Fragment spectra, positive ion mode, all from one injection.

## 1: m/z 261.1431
    m/z:243.1366 | intensity:42
    m/z:198.1318 | intensity:52
    m/z:197.1278 | intensity:408 | assignment:C10H17N2O2+ (CH2O2 + H2O lost)
    m/z:197.0780 | intensity:13
    m/z:195.0855 | intensity:19
    m/z:170.1148 | intensity:16
    m/z:169.1341 | intensity:23
    m/z:167.0835 | intensity:20
    m/z:161.0412 | intensity:17
    m/z:158.9967 | intensity:77
    m/z:154.0776 | intensity:14
    m/z:152.1070 | intensity:44 | assignment:C9H14NO+
    m/z:148.0608 | intensity:20
    m/z:141.0652 | intensity:18
    m/z:139.9993 | intensity:32
    m/z:137.1082 | intensity:12
    m/z:133.1044 | intensity:36
    m/z:132.1345 | intensity:17
    m/z:132.1013 | intensity:473 | assignment:C6H14NO2+
    m/z:130.0525 | intensity:36
    m/z:129.0645 | intensity:125 | assignment:C5H9N2O2+
    m/z:120.0814 | intensity:88 | assignment:C8H10N+
    m/z:116.9885 | intensity:15
    m/z:116.0704 | intensity:34
    m/z:103.0607 | intensity:22
    m/z:102.0555 | intensity:336 | assignment:C4H8NO2+
    m/z:99.9760 | intensity:13
    m/z:98.9755 | intensity:382
    m/z:87.0988 | intensity:19
    m/z:86.0965 | intensity:664 | assignment:C5H12N+
    m/z:85.0467 | intensity:33
    m/z:85.0291 | intensity:33
    m/z:84.0805 | intensity:72 | assignment:C5H10N+
    m/z:84.0448 | intensity:999 | assignment:C4H6NO+
    m/z:74.0670 | intensity:18
    m/z:70.0654 | intensity:136 | assignment:C4H8N+
Call: Likely formula C11H20N2O5 ([M+H]+, ion C11H21N2O5+). Likely class: Carboxylic acids and derivatives. (p = 0.97). tR 0.6 min.
Ranked candidates for C11H20N2O5 [M+H]+: Glu-Leu, CC(C)CC(NC(=O)C(N)CCC(=O)O)C(=O)O, p=50%; glutamylisoleucine, CCC(C)C(NC(=O)C(N)CCC(=O)O)C(=O)O, p=4%; something else, p=46%

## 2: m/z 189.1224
    m/z:167.0804 | intensity:43
    m/z:161.1049 | intensity:44
    m/z:160.0617 | intensity:52
    m/z:159.0712 | intensity:44
    m/z:158.0269 | intensity:44
    m/z:148.0141 | intensity:44
    m/z:146.0595 | intensity:45
    m/z:144.0799 | intensity:56
    m/z:143.1181 | intensity:151 | assignment:C7H15N2O+ (CH2O2 lost)
    m/z:143.0742 | intensity:56
    m/z:138.9429 | intensity:57
    m/z:133.1063 | intensity:40
    m/z:133.0644 | intensity:56
    m/z:132.1010 | intensity:212 | assignment:C6H14NO2+ (C2H3NO lost)
    m/z:126.0887 | intensity:40
    m/z:118.9209 | intensity:53
    m/z:118.0830 | intensity:44
    m/z:115.0559 | intensity:42
    m/z:110.0984 | intensity:77
    m/z:110.0703 | intensity:40
    m/z:87.1013 | intensity:121
    m/z:86.0965 | intensity:999 | assignment:C5H12N+
    m/z:84.0813 | intensity:121 | assignment:C5H10N+
    m/z:72.0808 | intensity:44 | assignment:C4H10N+
    m/z:70.0700 | intensity:57
    m/z:69.1024 | intensity:47
    m/z:69.0718 | intensity:90
    m/z:60.0573 | intensity:42
Call: Likely formula C8H16N2O3 ([M+H]+, ion C8H17N2O3+). Likely class: Carboxylic acids and derivatives. (p = 0.98). tR 0.6 min.
Ranked candidates for C8H16N2O3 [M+H]+: Gly-Leu, CC(C)CC(NC(=O)CN)C(=O)O, p=13%; Gly-Ile, CCC(C)C(NC(=O)CN)C(=O)O, p=10%; 3-methyl-2-(methylcarbamoylamino)pentanoic acid, CCC(C)C(NC(=O)NC)C(=O)O, p=4%; something else, p=73%

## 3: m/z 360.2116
    m/z:261.1419 | intensity:143
    m/z:247.1295 | intensity:260 | assignment:C10H19N2O5+
    m/z:229.1537 | intensity:39
    m/z:229.1165 | intensity:37
    m/z:217.1359 | intensity:54
    m/z:215.1377 | intensity:107 | assignment:C10H19N2O3+
    m/z:213.1601 | intensity:76 | assignment:C11H21N2O2+
    m/z:209.0598 | intensity:50
    m/z:201.1221 | intensity:41 | assignment:C9H17N2O3+
    m/z:187.1422 | intensity:81
    m/z:186.1678 | intensity:97
    m/z:185.1635 | intensity:811 | assignment:C10H21N2O+
    m/z:184.1522 | intensity:33
    m/z:183.1478 | intensity:209 | assignment:C10H19N2O+
    m/z:181.0965 | intensity:38
    m/z:170.1140 | intensity:41
    m/z:157.1068 | intensity:37
    m/z:153.1033 | intensity:42
    m/z:150.0740 | intensity:36
    m/z:149.0642 | intensity:34
    m/z:148.0596 | intensity:340 | assignment:C5H10NO4+
    m/z:140.0715 | intensity:33
    m/z:137.0778 | intensity:35
    m/z:136.0757 | intensity:176 | assignment:C8H10NO+
    m/z:130.0488 | intensity:48 | assignment:C5H8NO3+
    m/z:129.1025 | intensity:88 | assignment:C6H13N2O+
    m/z:129.0631 | intensity:58
    m/z:121.0827 | intensity:40
    m/z:102.0685 | intensity:46
    m/z:102.0537 | intensity:39
    m/z:100.0756 | intensity:32
    m/z:91.0539 | intensity:31
    m/z:86.0962 | intensity:999 | assignment:C5H12N+
    m/z:84.0449 | intensity:72 | assignment:C4H6NO+
    m/z:72.0813 | intensity:382 | assignment:C4H10N+
    m/z:70.0650 | intensity:149 | assignment:C4H8N+
Call: Likely formula C16H29N3O6 ([M+H]+, ion C16H30N3O6+). (p = 0.95). tR 0.6 min.

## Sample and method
MS platform: impact
Study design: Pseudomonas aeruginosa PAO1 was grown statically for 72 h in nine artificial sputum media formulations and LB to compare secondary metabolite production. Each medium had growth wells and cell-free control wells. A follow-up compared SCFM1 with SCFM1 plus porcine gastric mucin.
Run type: medium control
Setting: static 24-well plate, 37 C
Time: 72 h
Medium: Cordwell artificial sputum medium
Title: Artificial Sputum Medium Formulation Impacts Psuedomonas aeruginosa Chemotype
